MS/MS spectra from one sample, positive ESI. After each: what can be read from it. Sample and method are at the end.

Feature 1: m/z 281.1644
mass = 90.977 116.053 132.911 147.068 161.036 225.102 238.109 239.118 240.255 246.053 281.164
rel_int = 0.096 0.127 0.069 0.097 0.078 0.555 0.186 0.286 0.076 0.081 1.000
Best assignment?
The ion is C18H21N2O+. Retention 424 s.
Fragment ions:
- 147.068 C9H9NO+•
- 225.102 C14H13N2O+ (loss of C4H8)
- 238.109 C15H14N2O+•
- 239.118 C15H15N2O+ (loss of C3H6)
- 281.164 precursor

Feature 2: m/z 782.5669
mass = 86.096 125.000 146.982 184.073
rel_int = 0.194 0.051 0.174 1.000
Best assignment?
The ion is C42H82NNaO8P+. Retention 429 s.
Fragment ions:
- 86.096 C5H12N+
- 146.982 C2H5NaO4P+

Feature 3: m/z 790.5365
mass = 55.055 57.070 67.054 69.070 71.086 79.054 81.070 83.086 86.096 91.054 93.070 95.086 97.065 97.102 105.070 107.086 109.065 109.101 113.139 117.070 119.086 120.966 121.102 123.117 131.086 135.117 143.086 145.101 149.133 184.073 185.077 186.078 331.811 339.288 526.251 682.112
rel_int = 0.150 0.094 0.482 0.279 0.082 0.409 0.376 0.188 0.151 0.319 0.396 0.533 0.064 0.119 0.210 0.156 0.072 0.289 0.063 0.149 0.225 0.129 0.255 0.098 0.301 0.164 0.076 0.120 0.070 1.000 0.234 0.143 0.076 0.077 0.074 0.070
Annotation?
The ion is C45H77NO8P+. Retention 430 s.
Fragment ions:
- 55.055 C4H7+
- 57.070 C4H9+
- 67.054 C5H7+
- 69.070 C5H9+
- 71.086 C5H11+
- 79.054 C6H7+
- 81.070 C6H9+
- 83.086 C6H11+
- 86.096 C5H12N+
- 91.054 C7H7+
- 93.070 C7H9+
- 95.086 C7H11+
- 97.065 C6H9O+
- 97.102 C7H13+
- 105.070 C8H9+
- 107.086 C8H11+
- 109.065 C7H9O+
- 109.101 C8H13+
- 117.070 C9H9+
- 119.086 C9H11+
- 121.102 C9H13+
- 123.117 C9H15+
- 131.086 C10H11+
- 135.117 C10H15+
- 143.086 C11H11+
- 145.101 C11H13+
- 149.133 C11H17+
- 184.073 C5H15NO4P+
- 339.288 C21H39O3+

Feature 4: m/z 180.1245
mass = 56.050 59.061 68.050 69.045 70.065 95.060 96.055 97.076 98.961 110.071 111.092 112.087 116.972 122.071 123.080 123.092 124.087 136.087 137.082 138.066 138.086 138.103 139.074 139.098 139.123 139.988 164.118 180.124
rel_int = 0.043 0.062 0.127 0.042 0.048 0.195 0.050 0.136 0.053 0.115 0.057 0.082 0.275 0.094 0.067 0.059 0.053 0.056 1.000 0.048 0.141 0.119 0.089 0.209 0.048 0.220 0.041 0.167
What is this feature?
The ion is C8H14N5+. Retention 439 s.
Fragment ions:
- 56.050 C3H6N+
- 59.061 C2H7N2+
- 68.050 C4H6N+
- 69.045 C3H5N2+
- 70.065 C4H8N+
- 95.060 C5H7N2+ (loss of C3H7N3)
- 96.055 C4H6N3+ (loss of C4H8N2)
- 97.076 C5H9N2+ (loss of C3H5N3)
- 110.071 C5H8N3+ (loss of C3H6N2)
- 111.092 C6H11N2+ (loss of C2H3N3)
- 112.087 C5H10N3+ (loss of C3H4N2)
- 122.071 C6H8N3+ (loss of C2H6N2)
- 123.092 C7H11N2+ (loss of CH3N3)
- 124.087 C6H10N3+ (loss of C2H4N2)
- 136.087 C7H10N3+ (loss of CH4N2)
- 137.082 C6H9N4+ (loss of C2H5N)
- 138.103 C7H12N3+ (loss of CH2N2)
- 139.098 C6H11N4+ (loss of C2H3N)
- 180.124 precursor

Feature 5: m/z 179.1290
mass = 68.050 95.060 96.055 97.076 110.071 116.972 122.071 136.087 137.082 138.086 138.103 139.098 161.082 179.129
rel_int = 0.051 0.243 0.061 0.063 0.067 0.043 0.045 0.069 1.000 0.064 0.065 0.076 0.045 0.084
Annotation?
The ion is C9H15N4+. Retention 444 s.
Fragment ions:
- 68.050 C4H6N+
- 95.060 C5H7N2+ (loss of C4H8N2)
- 96.055 C4H6N3+ (loss of C5H9N)
- 97.076 C5H9N2+ (loss of C4H6N2)
- 110.071 C5H8N3+ (loss of C4H7N)
- 122.071 C6H8N3+ (loss of C3H7N)
- 136.087 C7H10N3+ (loss of C2H5N)
- 137.082 C6H9N4+ (loss of C3H6)
- 138.103 C7H12N3+ (loss of C2H3N)
- 139.098 C6H11N4+ (loss of C3H4)
- 179.129 precursor

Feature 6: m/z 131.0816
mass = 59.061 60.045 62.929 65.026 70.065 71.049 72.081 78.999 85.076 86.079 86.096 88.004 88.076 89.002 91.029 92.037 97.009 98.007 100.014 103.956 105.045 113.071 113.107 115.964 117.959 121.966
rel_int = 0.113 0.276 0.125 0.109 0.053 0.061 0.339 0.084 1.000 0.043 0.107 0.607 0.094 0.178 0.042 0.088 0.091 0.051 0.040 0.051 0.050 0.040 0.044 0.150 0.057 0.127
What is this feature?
Ion C5H11N2O2+, likely [M+H]+ of C5H10N2O2; structure open. Retention 448 s.
Fragment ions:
- 59.061 C2H7N2+ (loss of C3H4O2)
- 60.045 C2H6NO+ (loss of C3H5NO)
- 65.026 C4H3N+•
- 70.065 C4H8N+ (loss of CH3NO2)
- 71.049 C4H7O+ (loss of CH4N2O)
- 72.081 C4H10N+ (loss of CHNO2)
- 85.076 C4H9N2+ (loss of CH2O2)
- 88.076 C4H10NO+ (loss of HNCO)
- 113.071 C5H9N2O+ (loss of H2O)

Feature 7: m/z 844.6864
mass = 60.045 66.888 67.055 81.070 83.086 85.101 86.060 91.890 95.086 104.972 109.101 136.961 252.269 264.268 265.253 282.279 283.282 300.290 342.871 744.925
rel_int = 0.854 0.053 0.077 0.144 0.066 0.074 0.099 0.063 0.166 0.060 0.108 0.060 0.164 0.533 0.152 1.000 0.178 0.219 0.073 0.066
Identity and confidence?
Ion C48H94NO10+, likely [M+H]+ of C48H93NO10; structure open. Retention 468 s.
Fragment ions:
- 60.045 C2H6NO+
- 67.055 C5H7+
- 81.070 C6H9+
- 83.086 C6H11+
- 85.101 C6H13+
- 86.060 C4H8NO+
- 95.086 C7H11+
- 109.101 C8H13+
- 252.269 C17H34N+
- 264.268 C18H34N+
- 265.253 C18H33O+
- 282.279 C18H36NO+
- 300.290 C18H38NO2+

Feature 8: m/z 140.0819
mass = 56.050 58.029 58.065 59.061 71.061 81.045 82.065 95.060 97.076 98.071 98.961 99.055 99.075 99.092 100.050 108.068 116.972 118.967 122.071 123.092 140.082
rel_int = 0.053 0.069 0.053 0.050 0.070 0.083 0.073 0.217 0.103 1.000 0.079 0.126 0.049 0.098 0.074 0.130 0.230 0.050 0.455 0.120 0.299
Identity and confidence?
Ion C6H10N3O+, likely [M+H]+ of C6H9N3O; structure open. Retention 468 s.
Fragment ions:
- 56.050 C3H6N+ (loss of C3H4N2O)
- 58.029 C2H4NO+ (loss of C4H6N2)
- 58.065 C3H8N+ (loss of C3H2N2O)
- 59.061 C2H7N2+ (loss of C4H3NO)
- 71.061 C3H7N2+ (loss of C3H3NO)
- 81.045 C4H5N2+ (loss of C2H5NO)
- 82.065 C5H8N+ (loss of CH2N2O)
- 95.060 C5H7N2+ (loss of CH3NO)
- 97.076 C5H9N2+ (loss of HNCO)
- 98.071 C4H8N3+ (loss of C2H2O)
- 99.055 C4H7N2O+ (loss of C2H3N)
- 100.050 C3H6N3O+ (loss of C3H4)
- 122.071 C6H8N3+ (loss of H2O)
- 140.082 precursor

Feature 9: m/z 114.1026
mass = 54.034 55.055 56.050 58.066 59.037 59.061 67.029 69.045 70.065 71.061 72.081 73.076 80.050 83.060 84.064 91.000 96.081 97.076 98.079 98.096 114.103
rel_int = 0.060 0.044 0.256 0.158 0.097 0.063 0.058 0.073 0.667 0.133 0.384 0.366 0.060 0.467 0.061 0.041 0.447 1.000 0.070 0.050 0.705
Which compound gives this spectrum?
The ion is C5H12N3+. Retention 483 s.
Fragment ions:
- 54.034 C3H4N+ (loss of C2H8N2)
- 55.055 C4H7+ (loss of CH5N3)
- 56.050 C3H6N+ (loss of C2H6N2)
- 58.066 C3H8N+ (loss of C2H4N2)
- 59.061 C2H7N2+ (loss of C3H5N)
- 69.045 C3H5N2+ (loss of C2H7N)
- 70.065 C4H8N+ (loss of CH4N2)
- 71.061 C3H7N2+ (loss of C2H5N)
- 72.081 C4H10N+ (loss of CH2N2)
- 73.076 C3H9N2+ (loss of C2H3N)
- 83.060 C4H7N2+ (loss of CH5N)
- 97.076 C5H9N2+ (loss of NH3)
- 114.103 precursor

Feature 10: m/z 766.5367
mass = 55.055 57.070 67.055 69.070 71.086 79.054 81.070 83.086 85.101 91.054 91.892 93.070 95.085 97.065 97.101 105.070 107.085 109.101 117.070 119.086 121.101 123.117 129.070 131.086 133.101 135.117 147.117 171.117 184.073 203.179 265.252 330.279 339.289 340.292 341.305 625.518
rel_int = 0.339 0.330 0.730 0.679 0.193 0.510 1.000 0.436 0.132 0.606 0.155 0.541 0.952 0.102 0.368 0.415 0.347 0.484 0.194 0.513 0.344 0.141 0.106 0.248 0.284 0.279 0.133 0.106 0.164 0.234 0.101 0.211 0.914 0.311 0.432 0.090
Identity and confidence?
The ion is C43H77NO8P+. Retention 500 s.
Fragment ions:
- 55.055 C4H7+
- 57.070 C4H9+
- 67.055 C5H7+
- 69.070 C5H9+
- 71.086 C5H11+
- 79.054 C6H7+
- 81.070 C6H9+
- 83.086 C6H11+
- 85.101 C6H13+
- 91.054 C7H7+
- 93.070 C7H9+
- 95.085 C7H11+
- 97.065 C6H9O+
- 97.101 C7H13+
- 105.070 C8H9+
- 107.085 C8H11+
- 109.101 C8H13+
- 117.070 C9H9+
- 119.086 C9H11+
- 121.101 C9H13+
- 123.117 C9H15+
- 129.070 C10H9+
- 131.086 C10H11+
- 133.101 C10H13+
- 135.117 C10H15+
- 147.117 C11H15+
- 171.117 C13H15+
- 184.073 C5H15NO4P+
- 203.179 C15H23+
- 265.252 C18H33O+
- 330.279 C22H36NO+
- 339.289 C21H39O3+
- 341.305 C21H41O3+

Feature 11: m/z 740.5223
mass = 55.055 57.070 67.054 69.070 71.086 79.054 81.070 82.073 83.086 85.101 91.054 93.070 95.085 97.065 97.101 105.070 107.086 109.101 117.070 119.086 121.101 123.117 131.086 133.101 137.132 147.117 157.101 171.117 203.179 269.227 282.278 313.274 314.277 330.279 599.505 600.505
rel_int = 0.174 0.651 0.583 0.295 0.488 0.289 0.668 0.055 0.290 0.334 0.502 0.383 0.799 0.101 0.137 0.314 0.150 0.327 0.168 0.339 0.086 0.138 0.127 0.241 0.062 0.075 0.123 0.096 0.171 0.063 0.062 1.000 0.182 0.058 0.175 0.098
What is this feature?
[M+H]+ of C41H74NO8P. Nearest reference: PE 36:4; the fit is partial. Class: phosphatidylethanolamine. Retention 502 s.
Fragment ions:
- 91.054 C7H7+
- 93.070 C7H9+
- 95.085 C7H11+
- 97.065 C6H9O+
- 97.101 C7H13+
- 105.070 C8H9+
- 107.086 C8H11+
- 109.101 C8H13+
- 117.070 C9H9+
- 119.086 C9H11+
- 121.101 C9H13+
- 123.117 C9H15+
- 131.086 C10H11+
- 133.101 C10H13+
- 137.132 C10H17+
- 147.117 C11H15+
- 157.101 C12H13+
- 171.117 C13H15+
- 203.179 C15H23+
- 269.227 C20H29+
- 282.278 C18H36NO+
- 313.274 C19H37O3+
- 330.279 C22H36NO+
- 599.505 C39H67O4+

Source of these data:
Mass spectrometer: Q Exactive
Run type: blank
Title: Mice GI lumen contents
Keywords: Metabolomics, Mice, Mice GI contents
